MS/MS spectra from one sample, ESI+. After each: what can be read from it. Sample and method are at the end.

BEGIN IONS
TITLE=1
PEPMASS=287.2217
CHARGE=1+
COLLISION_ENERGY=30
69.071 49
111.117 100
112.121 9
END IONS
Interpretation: [M+H]+ of 2,2,4-Trimethyl-1,3-pentadienol diisobutyrate (C16H30O4); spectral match. CC(C)C(=O)OCC(C)(C)C(OC(=O)C(C)C)C(C)C. Observed at 34.1 min.
Annotated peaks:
  69.071 = C5H9+
  111.117 = C8H15+

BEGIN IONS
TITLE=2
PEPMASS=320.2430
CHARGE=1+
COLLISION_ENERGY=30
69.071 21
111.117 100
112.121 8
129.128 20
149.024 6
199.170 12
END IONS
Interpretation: Likely formula C16H30O5 ([M+NH4]+, ion C16H34NO5+). Confidence 0.96. Observed at 34.1 min.
Annotated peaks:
  69.071 = C5H9+
  111.117 = C8H15+
  129.128 = C8H17O+
  199.170 = C12H23O2+

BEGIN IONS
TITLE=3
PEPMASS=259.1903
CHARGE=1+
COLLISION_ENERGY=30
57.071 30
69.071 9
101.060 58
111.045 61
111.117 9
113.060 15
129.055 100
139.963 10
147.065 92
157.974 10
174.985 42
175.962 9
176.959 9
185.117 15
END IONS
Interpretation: Likely formula C14H26O4 ([M+H]+, ion C14H27O4+). Likely class: Fatty Acyls. Confidence 0.99. Observed at 34.1 min.
Structure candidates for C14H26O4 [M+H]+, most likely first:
  Diisobutyl adipate, CC(C)COC(=O)CCCCC(=O)OCC(C)C, p=0.49
  dibutyladipate, CCCCOC(=O)CCCCC(=O)OCCCC, p=0.13
  not listed, p=0.38
Annotated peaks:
  57.071 = C4H9+
  69.071 = C5H9+
  101.060 = C5H9O2+
  111.045 = C6H7O2+
  111.117 = C8H15+
  113.060 = C6H9O2+
  129.055 = C6H9O3+
  147.065 = C6H11O4+
  185.117 = C10H17O3+ loss of C4H10O

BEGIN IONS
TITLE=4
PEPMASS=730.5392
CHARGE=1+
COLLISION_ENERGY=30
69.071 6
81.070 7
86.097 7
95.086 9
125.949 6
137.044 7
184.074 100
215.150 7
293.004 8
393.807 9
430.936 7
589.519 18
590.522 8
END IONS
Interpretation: Composition C40H77NO8P+; not identified further. Confidence 0.99. Observed at 34.2 min.
Annotated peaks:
  69.071 = C5H9+
  81.070 = C6H9+
  86.097 = C5H12N+
  95.086 = C7H11+
  137.044 = C4H9O5+
  184.074 = C5H15NO4P+

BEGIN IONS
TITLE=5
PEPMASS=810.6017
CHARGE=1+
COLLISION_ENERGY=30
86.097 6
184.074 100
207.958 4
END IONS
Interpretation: phosphatidylcholine; PC 38:4; C46H84NO8P; [M+H]+. Observed at 34.2 min.
Annotated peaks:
  86.097 = C5H12N+
  184.074 = C5H15NO4P+

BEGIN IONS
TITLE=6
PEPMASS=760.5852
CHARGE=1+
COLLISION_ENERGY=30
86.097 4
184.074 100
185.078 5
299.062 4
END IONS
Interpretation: phosphatidylcholine; PC 34:1; C42H82NO8P; [M+H]+. Observed at 34.2 min.
Annotated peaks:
  86.097 = C5H12N+
  184.074 = C5H15NO4P+

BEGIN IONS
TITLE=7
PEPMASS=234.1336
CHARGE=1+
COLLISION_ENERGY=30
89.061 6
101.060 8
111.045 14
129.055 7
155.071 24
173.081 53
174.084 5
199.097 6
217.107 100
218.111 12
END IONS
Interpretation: Composition C10H20NO5+; not identified further. Confidence 1.00. Observed at 34.2 min.
Annotated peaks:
  89.061 = C4H9O2+
  101.060 = C5H9O2+
  111.045 = C6H7O2+
  129.055 = C6H9O3+
  155.071 = C8H11O3+ loss of C2H9NO2
  173.081 = C8H13O4+ loss of C2H7NO
  199.097 = C10H15O4+ loss of H2O + NH3
  217.107 = C10H17O5+ loss of NH3

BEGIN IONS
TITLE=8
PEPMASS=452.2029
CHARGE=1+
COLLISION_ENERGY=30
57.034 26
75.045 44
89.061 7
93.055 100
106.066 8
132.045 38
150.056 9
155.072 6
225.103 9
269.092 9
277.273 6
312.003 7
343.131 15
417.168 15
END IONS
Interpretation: Likely formula C21H26N2O8 ([M+NH4]+, ion C21H30N3O8+). Likely class: Benzene and substituted derivatives. Confidence 0.95. Observed at 34.3 min.
Structure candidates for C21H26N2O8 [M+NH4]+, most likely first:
  O=C(Nc1ccc(Cc2ccc(NC(=O)OCC(O)CO)cc2)cc1)OCC(O)CO (in silico), p=0.21
  O=C(Nc1ccc(Cc2ccc(NC(=O)OC(CO)CO)cc2)cc1)OC(CO)CO, p=0.06
  not listed, p=0.73
Annotated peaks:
  57.034 = C3H5O+
  75.045 = C3H7O2+
  89.061 = C4H9O2+
  93.055 = C3H9O3+
  106.066 = C7H8N+
  132.045 = C8H6NO+
  150.056 = C8H8NO2+
  225.103 = C14H13N2O+
  343.131 = C18H19N2O5+

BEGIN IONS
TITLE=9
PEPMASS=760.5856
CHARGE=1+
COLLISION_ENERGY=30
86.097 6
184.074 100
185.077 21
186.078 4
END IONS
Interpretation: PC 34:1, C42H82NO8P, [M+H]+; phosphatidylcholine by its class-specific fragments. Observed at 34.3 min.
Annotated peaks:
  86.097 = C5H12N+
  184.074 = C5H15NO4P+

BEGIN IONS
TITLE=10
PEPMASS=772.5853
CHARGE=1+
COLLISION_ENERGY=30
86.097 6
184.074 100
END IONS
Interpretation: Composition C43H83NO8P+; not identified further. Likely class: Glycerophospholipids. Confidence 0.93. Observed at 34.4 min.
Annotated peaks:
  86.097 = C5H12N+
  184.074 = C5H15NO4P+

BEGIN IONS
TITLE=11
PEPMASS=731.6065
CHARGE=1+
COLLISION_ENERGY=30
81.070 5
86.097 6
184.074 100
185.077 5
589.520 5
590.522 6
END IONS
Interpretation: Level 3: SM 36:1;O2 | C41H83N2O6P | [M+H]+. Observed at 34.4 min.
Annotated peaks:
  81.070 = C6H9+
  86.097 = C5H12N+
  184.074 = C5H15NO4P+

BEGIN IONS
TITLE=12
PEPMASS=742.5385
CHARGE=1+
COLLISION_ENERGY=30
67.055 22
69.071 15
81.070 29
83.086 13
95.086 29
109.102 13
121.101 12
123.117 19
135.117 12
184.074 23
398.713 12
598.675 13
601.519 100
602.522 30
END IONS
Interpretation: Composition C41H77NO8P+; not identified further. Likely class: Glycerophospholipids. Confidence 1.00. Observed at 34.4 min.
Annotated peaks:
  67.055 = C5H7+
  69.071 = C5H9+
  81.070 = C6H9+
  83.086 = C6H11+
  95.086 = C7H11+
  109.102 = C8H13+
  121.101 = C9H13+
  123.117 = C9H15+
  135.117 = C10H15+
  184.074 = C5H15NO4P+
  601.519 = C39H69O4+

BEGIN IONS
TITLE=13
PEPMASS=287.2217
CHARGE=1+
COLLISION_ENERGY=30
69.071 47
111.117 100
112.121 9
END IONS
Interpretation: Level 2: 2,2,4-Trimethyl-1,3-pentadienol diisobutyrate | C16H30O4 | [M+H]+ | CC(C)C(=O)OCC(C)(C)C(OC(=O)C(C)C)C(C)C. Observed at 34.4 min.
Annotated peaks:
  69.071 = C5H9+
  111.117 = C8H15+

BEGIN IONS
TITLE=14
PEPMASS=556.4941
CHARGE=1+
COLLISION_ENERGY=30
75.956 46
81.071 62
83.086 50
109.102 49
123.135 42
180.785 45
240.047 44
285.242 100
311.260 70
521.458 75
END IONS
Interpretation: Lipid: DG 14:0_16:1 (C33H62O5, [M+NH4]+). Observed at 34.4 min.
Annotated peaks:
  81.071 = C6H9+
  83.086 = C6H11+
  109.102 = C8H13+
  311.260 = C19H35O3+
  521.458 = C33H61O4+ loss of H2O + NH3

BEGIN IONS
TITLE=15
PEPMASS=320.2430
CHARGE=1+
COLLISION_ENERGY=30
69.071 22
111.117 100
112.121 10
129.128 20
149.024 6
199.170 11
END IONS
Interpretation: Likely formula C16H30O5 ([M+NH4]+, ion C16H34NO5+). Confidence 0.96. Observed at 34.4 min.
Annotated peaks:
  69.071 = C5H9+
  111.117 = C8H15+
  129.128 = C8H17O+
  199.170 = C12H23O2+

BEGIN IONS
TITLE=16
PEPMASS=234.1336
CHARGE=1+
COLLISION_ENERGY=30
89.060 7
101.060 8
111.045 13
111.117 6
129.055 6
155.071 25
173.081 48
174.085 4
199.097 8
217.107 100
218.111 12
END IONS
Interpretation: Composition C10H20NO5+; not identified further. Confidence 1.00. Observed at 34.5 min.
Annotated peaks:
  89.060 = C4H9O2+
  101.060 = C5H9O2+
  111.045 = C6H7O2+
  111.117 = C8H15+
  129.055 = C6H9O3+
  155.071 = C8H11O3+ loss of C2H9NO2
  173.081 = C8H13O4+ loss of C2H7NO
  199.097 = C10H15O4+ loss of H2O + NH3
  217.107 = C10H17O5+ loss of NH3

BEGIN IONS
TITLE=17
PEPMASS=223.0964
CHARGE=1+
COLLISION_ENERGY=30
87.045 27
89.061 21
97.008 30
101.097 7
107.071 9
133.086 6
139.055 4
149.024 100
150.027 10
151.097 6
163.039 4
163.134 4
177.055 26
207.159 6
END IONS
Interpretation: Composition C12H15O4+; not identified further. Confidence 1.00. Observed at 34.5 min.
Structure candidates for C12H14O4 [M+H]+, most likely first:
  Diethyl phthalate, CCOC(=O)c1ccccc1C(=O)OCC, p=0.29
  not listed, p=0.71
Annotated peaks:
  87.045 = C4H7O2+
  89.061 = C4H9O2+
  107.071 = C4H11O3+
  139.055 = C11H7+ loss of CH8O4
  149.024 = C8H5O3+ loss of C4H10O
  163.039 = C9H7O3+ loss of C3H8O
  177.055 = C10H9O3+ loss of C2H6O

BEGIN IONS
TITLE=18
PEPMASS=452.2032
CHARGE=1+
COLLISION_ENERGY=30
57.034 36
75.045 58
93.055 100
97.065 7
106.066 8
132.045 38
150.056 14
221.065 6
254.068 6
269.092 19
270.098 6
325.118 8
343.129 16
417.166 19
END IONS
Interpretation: Likely formula C21H26N2O8 ([M+NH4]+, ion C21H30N3O8+). Confidence 0.94. Observed at 34.6 min.
Structure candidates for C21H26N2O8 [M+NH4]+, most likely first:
  O=C(Nc1ccc(Cc2ccc(NC(=O)OCC(O)CO)cc2)cc1)OCC(O)CO (in silico), p=0.21
  O=C(Nc1ccc(Cc2ccc(NC(=O)OC(CO)CO)cc2)cc1)OC(CO)CO, p=0.06
  not listed, p=0.73
Annotated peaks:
  57.034 = C3H5O+
  75.045 = C3H7O2+
  93.055 = C3H9O3+
  97.065 = C6H9O+
  106.066 = C7H8N+
  132.045 = C8H6NO+
  150.056 = C8H8NO2+
  221.065 = C8H13O7+
  254.068 = C11H12NO6+
  343.129 = C18H19N2O5+
  417.166 = C21H25N2O7+ loss of H2O + NH3

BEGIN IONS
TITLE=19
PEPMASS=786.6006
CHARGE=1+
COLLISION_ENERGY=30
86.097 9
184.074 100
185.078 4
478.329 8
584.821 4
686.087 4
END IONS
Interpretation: phosphatidylcholine; PC 36:2; C44H84NO8P; [M+H]+. Observed at 34.7 min.
Annotated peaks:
  86.097 = C5H12N+
  184.074 = C5H15NO4P+

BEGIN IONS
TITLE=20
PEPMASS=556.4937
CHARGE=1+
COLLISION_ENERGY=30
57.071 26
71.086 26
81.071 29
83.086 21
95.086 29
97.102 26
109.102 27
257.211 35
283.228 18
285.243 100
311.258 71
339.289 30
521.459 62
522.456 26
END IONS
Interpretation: [M+NH4]+ of DG 30:1, C33H62O5 (rule-based lipid annotation). Observed at 34.7 min.
Annotated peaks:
  57.071 = C4H9+
  71.086 = C5H11+
  81.071 = C6H9+
  83.086 = C6H11+
  95.086 = C7H11+
  97.102 = C7H13+
  109.102 = C8H13+
  257.211 = C15H29O3+
  283.228 = C17H31O3+
  285.243 = C17H33O3+
  311.258 = C19H35O3+
  339.289 = C21H39O3+
  521.459 = C33H61O4+ loss of H2O + NH3

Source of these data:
Source given for the study: Reticulitermes speratus
MS platform: Q Exactive
Sample: isolate: KF_MT552; organism: Reticulitermes speratus; tissue: King food
